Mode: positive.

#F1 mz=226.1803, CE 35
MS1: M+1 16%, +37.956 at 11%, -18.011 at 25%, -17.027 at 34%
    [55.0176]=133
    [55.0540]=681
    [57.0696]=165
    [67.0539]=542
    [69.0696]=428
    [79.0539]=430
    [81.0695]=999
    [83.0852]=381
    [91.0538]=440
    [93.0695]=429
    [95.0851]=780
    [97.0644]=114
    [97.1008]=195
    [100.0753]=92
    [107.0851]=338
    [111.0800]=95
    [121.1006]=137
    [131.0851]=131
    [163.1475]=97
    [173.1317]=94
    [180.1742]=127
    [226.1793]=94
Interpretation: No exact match. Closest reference: FA 13:1;O2 ([M+H-H2O]+ 227.1642), shifted by -0.9840 (+HN -O). That gives C13H24NO2+. Treat the relationship as a lead only. RT = 2.5 min.
Fragment ions: 226.1793 C13H24NO2+ precursor; 180.1742 C12H22N+; 163.1475 C12H19+; 121.1006 C9H13+; 111.0800 C7H11O+; 107.0851 C8H11+; 100.0753 C5H10NO+; 97.1008 C7H13+; 97.0644 C6H9O+; 95.0851 C7H11+; 93.0695 C7H9+; 83.0852 C6H11+; 81.0695 C6H9+; 79.0539 C6H7+; 69.0696 C5H9+; 67.0539 C5H7+; 57.0696 C4H9+; 55.0540 C4H7+; 55.0176 C3H3O+

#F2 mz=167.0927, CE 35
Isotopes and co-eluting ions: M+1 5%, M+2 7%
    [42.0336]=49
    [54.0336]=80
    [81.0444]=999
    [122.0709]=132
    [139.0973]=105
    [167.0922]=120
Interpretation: Composition C7H11N4O+; not identified further. Confidence 1.00. RT = 2.5 min.
Fragment ions: 167.0922 C7H11N4O+ precursor; 139.0973 C6H11N4+; 122.0709 C6H8N3+; 81.0444 C4H5N2+; 54.0336 C3H4N+; 42.0336 C2H4N+

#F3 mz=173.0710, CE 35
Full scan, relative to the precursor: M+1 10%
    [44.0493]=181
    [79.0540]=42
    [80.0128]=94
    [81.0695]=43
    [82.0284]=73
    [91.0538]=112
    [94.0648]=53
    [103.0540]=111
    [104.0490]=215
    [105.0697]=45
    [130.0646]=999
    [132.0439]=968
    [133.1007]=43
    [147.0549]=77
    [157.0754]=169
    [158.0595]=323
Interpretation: Composition C10H9N2O+; not identified further. Confidence 0.98. RT = 2.5 min.
Fragment ions: 147.0549 C8H7N2O+; 132.0439 C8H6NO+; 130.0646 C9H8N+; 105.0697 C8H9+; 104.0490 C7H6N+; 103.0540 C8H7+; 91.0538 C7H7+; 82.0284 C4H4NO+; 80.0128 C4H2NO+; 79.0540 C6H7+

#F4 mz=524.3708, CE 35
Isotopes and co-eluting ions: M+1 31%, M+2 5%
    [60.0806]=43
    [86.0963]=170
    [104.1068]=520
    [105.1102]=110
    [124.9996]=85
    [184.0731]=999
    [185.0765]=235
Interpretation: Lipid: LPC 18:0 (C26H54NO7P, [M+H]+). RT = 2.5 min.
Fragment ions: 184.0731 C5H15NO4P+; 124.9996 C2H6O4P+; 104.1068 C5H14NO+; 86.0963 C5H12N+; 60.0806 C3H10N+

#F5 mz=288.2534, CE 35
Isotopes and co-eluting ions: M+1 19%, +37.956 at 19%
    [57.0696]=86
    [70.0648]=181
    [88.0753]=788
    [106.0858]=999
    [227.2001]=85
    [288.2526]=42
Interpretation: Level 2: Lauryl diethanolamide | C16H33NO3 | [M+H]+ | CCCCCCCCCCCC(=O)N(CCO)CCO Chain, branch and double-bond positions are not determined. RT = 2.5 min.
Fragment ions: 288.2526 C16H34NO3+ precursor; 227.2001 C14H27O2+; 106.0858 C4H12NO2+; 88.0753 C4H10NO+; 70.0648 C4H8N+; 57.0696 C4H9+

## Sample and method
Organism: Homo sapiens
Acquired on: Thermo Orbitrap Fusion Lumos Tribrid
Study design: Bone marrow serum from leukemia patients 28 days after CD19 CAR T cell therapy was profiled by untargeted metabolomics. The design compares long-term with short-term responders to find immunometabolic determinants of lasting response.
This injection: time: day 28 after CAR T infusion; clinical group: leukemia, long-term responder to CD19 CAR T therapy; material: bone marrow serum; treatment: CD19 CAR T cell therapy; method: HILIC positive
Data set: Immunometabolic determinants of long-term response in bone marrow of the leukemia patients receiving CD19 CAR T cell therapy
